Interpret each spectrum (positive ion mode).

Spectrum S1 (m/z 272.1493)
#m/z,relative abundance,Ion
91.0542,0.029,
93.0699,0.038,
95.0856,0.044,C7H11+
105.0700,0.037,
107.0856,0.197,C8H11+
121.1013,0.073,
123.0806,0.054,
131.0856,0.067,C10H11+
135.0806,0.131,C9H11O+
137.0959,0.032,
149.0963,0.444,C10H13O+
153.0912,0.085,C9H13O2+
159.1171,0.045,C12H15+
177.0912,0.127,C11H13O2+
195.1018,1.000,C11H15O3+
219.1380,0.032,
237.1123,0.039,
255.1236,0.027,
Result: The ion is C13H22NO5+. Estimated probability 1.00. It comes off at 349 s.

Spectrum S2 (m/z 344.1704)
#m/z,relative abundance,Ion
95.0856,0.044,C7H11+
97.0649,0.040,
97.1013,0.062,C7H13+
107.0856,0.076,C8H11+
123.0805,0.072,
125.0962,0.144,C8H13O+
129.0183,0.144,C5H5O4+
137.0963,0.053,
147.0804,0.035,
165.0912,0.196,C10H13O2+
179.1069,0.055,C11H15O2+
189.0911,0.096,C12H13O2+
207.1018,0.540,C12H15O3+
225.1124,1.000,C12H17O4+
231.1018,0.085,C14H15O3+
239.1279,0.087,C13H19O4+
249.1124,0.087,C14H17O4+
267.1230,0.106,C14H19O5+
Result: Ion C16H26NO7+, likely [M+NH4]+ of C16H22O7; structure open. Estimated probability 0.98. It comes off at 349 s.

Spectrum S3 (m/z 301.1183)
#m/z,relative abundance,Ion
97.0649,0.035,
115.0755,0.033,
137.0963,0.022,
210.0916,0.034,
212.1083,0.023,
213.1022,0.035,
220.1416,0.050,
226.0722,0.031,
227.1182,0.159,C14H15N2O+
238.0865,0.023,
238.1521,0.100,
240.0890,0.092,
241.0973,0.313,C14H13N2O2+
248.1367,0.021,
255.1130,1.000,C15H15N2O2+
257.1289,0.027,
283.1079,0.368,C16H15N2O3+
301.1176,0.134,C16H17N2O4+ (precursor)
Result: The ion is C16H17N2O4+. Estimated probability 1.00. It comes off at 349 s.

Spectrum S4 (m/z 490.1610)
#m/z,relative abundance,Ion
146.0602,0.303,C9H8NO+
160.0395,0.207,C9H6NO2+
226.1102,0.093,
237.1023,0.057,C15H13N2O+
252.0891,0.087,
265.0973,0.150,C16H13N2O2+
267.1129,0.104,C16H15N2O2+
279.1126,0.068,C17H15N2O2+
293.0923,0.930,C17H13N2O3+
307.1079,0.111,C18H15N2O3+
311.1028,1.000,C17H15N2O4+
384.1344,0.082,C23H18N3O3+
412.1296,0.065,C24H18N3O4+
426.1452,0.169,C25H20N3O4+
430.1401,0.162,C24H20N3O5+
444.1559,0.072,C25H22N3O5+
454.1400,0.254,C26H20N3O5+
472.1507,0.142,C26H22N3O6+
Result: Ion C26H24N3O7+, likely [M+H]+ of C26H23N3O7; structure open. Estimated probability 0.97. It comes off at 350 s.

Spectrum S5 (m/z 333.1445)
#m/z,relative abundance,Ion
210.0915,0.022,
212.1099,0.023,
227.1180,0.094,C14H15N2O+
240.0885,0.048,
241.0973,0.192,C14H13N2O2+
255.1129,1.000,C15H15N2O2+
257.1287,0.043,C15H17N2O2+
283.1079,0.308,C16H15N2O3+
301.1184,0.406,C16H17N2O4+
Result: Ion C17H21N2O5+, likely [M+H]+ of C17H20N2O5; structure open. Estimated probability 0.93. It comes off at 351 s.

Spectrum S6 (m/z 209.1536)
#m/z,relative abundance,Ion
97.0649,0.060,C6H9O+
107.0855,0.093,C8H11+
109.0649,0.132,C7H9O+
111.0805,0.153,C7H11O+
113.0598,0.057,C6H9O2+
121.1012,0.084,
123.0805,0.117,
131.0856,0.054,C10H11+
133.1012,0.063,
135.0805,0.061,C9H11O+
135.1169,0.119,C10H15+
145.1013,0.057,C11H13+
149.0964,0.081,C10H13O+
153.0912,0.981,C9H13O2+
163.1120,0.058,C11H15O+
173.1327,0.120,C13H17+
191.1431,1.000,C13H19O+
209.1537,0.591,C13H21O2+ (precursor)
Result: The ion is C13H21O2+. Estimated probability 1.00. It comes off at 352 s.

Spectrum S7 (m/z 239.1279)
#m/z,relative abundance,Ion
85.0286,0.609,C4H5O2+
95.0856,0.261,C7H11+
97.0649,0.257,C6H9O+
107.0856,0.350,C8H11+
109.1013,0.200,C8H13+
111.0441,0.196,C6H7O2+
113.0597,0.271,C6H9O2+
121.1012,0.256,
123.0805,1.000,
125.0962,0.479,C8H13O+
137.0962,0.451,
161.0963,0.253,C11H13O+
163.0755,0.206,C10H11O2+
163.1117,0.209,C11H15O+
179.1068,0.481,C11H15O2+
197.1173,0.309,C11H17O3+
221.1176,0.308,C13H17O3+
239.1277,0.507,C13H19O4+ (precursor)
Result: The ion is C13H19O4+. Estimated probability 1.00. It comes off at 353 s.

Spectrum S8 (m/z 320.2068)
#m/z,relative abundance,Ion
95.0856,0.280,C7H11+
97.0649,0.881,C6H9O+
99.0441,0.191,C5H7O2+
99.0805,0.453,C6H11O+
101.0598,0.222,C5H9O2+
107.0856,0.097,C8H11+
109.0649,0.113,C7H9O+
109.1013,0.089,C8H13+
111.0805,0.117,C7H11O+
113.0598,1.000,C6H9O2+
123.0805,0.431,
125.0962,0.101,C8H13O+
127.0754,0.582,C7H11O2+
137.0962,0.132,
151.0755,0.098,C9H11O2+
153.0548,0.198,C8H9O3+
185.1174,0.085,C10H17O3+
211.0966,0.124,
Result: Ion C15H30NO6+, likely [M+NH4]+ of C15H26O6; structure open. Estimated probability 0.96. It comes off at 354 s.
Candidates for C15H26O6 [M+NH4]+, with the chance of each: CC1(C)OCC(C2OC(C)(C)OC2C2COC(C)(C)O2)O1 0.21; not listed 0.79

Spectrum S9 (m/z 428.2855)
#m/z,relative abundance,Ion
83.0857,0.027,
87.0442,0.056,C4H7O2+
89.0598,1.000,C4H9O2+
99.0441,0.195,C5H7O2+
111.0804,0.023,
129.0910,0.070,C7H13O2+
131.0703,0.025,
133.0859,0.609,
155.1067,0.591,C9H15O2+
177.1122,0.255,C8H17O4+
221.1383,0.023,
265.1646,0.021,
283.1752,0.029,
393.2484,0.239,C19H37O8+
410.2279,0.020,
Result: Ion C19H42NO9+, likely [M+NH4]+ of C19H38O9; structure open. Estimated probability 0.95. It comes off at 355 s.

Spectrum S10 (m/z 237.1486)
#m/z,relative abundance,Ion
93.0700,0.037,C7H9+
107.0856,0.040,C8H11+
109.0649,0.049,C7H9O+
119.0856,0.045,C9H11+
121.0649,0.055,C8H9O+
131.0856,0.043,C10H11+
135.0805,0.055,C9H11O+
137.0598,0.059,C8H9O2+
139.0754,0.039,C8H11O2+
159.1170,0.293,C12H15+
161.0962,0.043,C11H13O+
163.0755,0.102,C10H11O2+
173.1327,0.036,C13H17+
177.1275,0.109,C12H17O+
179.1068,0.050,C11H15O2+
181.0860,0.153,C10H13O3+
219.1382,0.101,C14H19O2+
237.1487,1.000,C14H21O3+ (precursor)
Result: The ion is C14H21O3+. Estimated probability 1.00. It comes off at 358 s.

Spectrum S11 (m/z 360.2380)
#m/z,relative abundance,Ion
95.0855,0.265,C7H11+
97.0649,0.947,C6H9O+
99.0441,0.680,C5H7O2+
109.1013,0.408,C8H13+
111.0806,0.559,C7H11O+
113.0598,0.865,C6H9O2+
115.0756,0.380,C6H11O2+
121.1013,0.325,
123.0805,1.000,
125.0962,0.365,C8H13O+
137.0964,0.449,
139.0754,0.448,C8H11O2+
153.0911,0.357,C9H13O2+
171.1020,0.313,C9H15O3+
179.1069,0.426,C11H15O2+
249.1486,0.382,C15H21O3+
251.1646,0.428,C15H23O3+
307.1906,0.341,C18H27O4+
Result: Ion C18H34NO6+, likely [M+NH4]+ of C18H30O6; structure open. Estimated probability 0.98. It comes off at 358 s.

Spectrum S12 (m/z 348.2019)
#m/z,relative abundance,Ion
95.0855,0.522,C7H11+
97.0649,0.809,C6H9O+
99.0441,0.422,C5H7O2+
99.0805,0.482,C6H11O+
101.0598,0.673,C5H9O2+
107.0857,0.385,C8H11+
109.0648,0.394,C7H9O+
109.1014,0.464,C8H13+
111.0806,0.677,C7H11O+
113.0598,1.000,C6H9O2+
115.0756,0.441,C6H11O2+
121.1013,0.926,
123.0804,0.821,
123.1171,0.375,C9H15+
125.0963,0.461,C8H13O+
153.0909,0.465,C9H13O2+
171.1017,0.519,C9H15O3+
211.1330,0.903,C12H19O3+
Result: Ion formula probably C16H30NO7+. Estimated probability 0.60. It comes off at 359 s.
Candidates for C16H26O7 [M+NH4]+, with the chance of each: CC1=C(COCC2OC(O)C(O)C(O)C2O)C(C)(C)CCC1=O 0.14; Schizonepetoside C, CC(COC1OC(CO)C(O)C(O)C1O)=C1CCC(C)CC1=O 0.11; CC1=CC(=O)CC(C)(C)C1COCC1OC(O)C(O)C(O)C1O 0.08; not listed 0.67

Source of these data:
Sample origin: Pseudo-nitzschia cuspidata
Mass spectrometer: Q Exactive
Treatment: jasmonic acid
Method: Q Exactive
Data set: 220420 PcuspJA EnvMetabOrbi
MassIVE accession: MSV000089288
